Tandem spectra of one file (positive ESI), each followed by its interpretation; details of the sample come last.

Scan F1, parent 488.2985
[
488.2993; 100 <C26H43NNaO6+ (precursor)>
413.2670; 16 <C24H38NaO4+>
470.2868; 12 <C26H41NNaO5+>
414.2764; 7
412.2871; 5 <C26H38NO3+>
422.2452; 5
395.2527; 4
337.2527; 4 <C24H33O+>
319.2438; 4 <C24H31+>
197.1307; 3
]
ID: [M+Na]+ of C26H43NO6: glycocholic acid, CC(CCC(=O)NCC(=O)O)C1CCC2C3C(O)CC4CC(O)CCC4(C)C3CC(O)C12C, or an isomer much like it. RT = 5.1 min.
Chance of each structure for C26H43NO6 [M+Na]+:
  glycocholic acid, CC(CCC(=O)NCC(=O)O)C1CCC2C3C(O)CC4CC(O)CCC4(C)C3CC(O)C12C: 16%
  CC(CCC(=O)NCC(=O)O)C1CCC2C3(O)CCC4CC(O)CCC4(C)C3CC(O)C12C: 8%
  CC(CCC(=O)NCC(=O)O)C1CCC2C3CC(O)C4CC(O)CCC4(C)C3CC(O)C12C: 6%
  CC(CCC(=O)NCC(=O)O)C1CCC2C3CC(O)C4(O)CC(O)CCC4(C)C3CCC12C: 4%
  other: 66%

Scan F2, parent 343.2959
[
240.2318; 100 <C15H30NO+>
113.1368; 11
121.0668; 11
84.0917; 11
127.0376; 11
123.1161; 10 <C9H15+>
184.1830; 10
171.0998; 10
107.0841; 9
271.1179; 9
]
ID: Ion formula C19H39N2O3+; adduct and structure open. RT = 5.4 min

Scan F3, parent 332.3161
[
270.2789; 100 <C17H36NO+>
332.3152; 56 <C19H42NO3+ (precursor)>
271.2774; 19
102.0894; 11
110.0709; 11
143.1100; 11
314.3044; 10 <C19H40NO2+>
214.1478; 10
156.9407; 9
189.0654; 9
]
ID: Ion formula C19H42NO3+; adduct and structure open. RT = 6.0 min

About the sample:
Source given for the study: Homo sapiens
MS platform: maXis
Study design: Co-cultures of cystic fibrosis sputum samples with fermented food samples were grown in the WinCF system. Designs include fermented foods alone, sputum alone, sputum with food, and fermented foods at varying pH.
Material: fermented food
Food sample: FF6
Project: CF Sputum vs. Food
Keywords: sputum
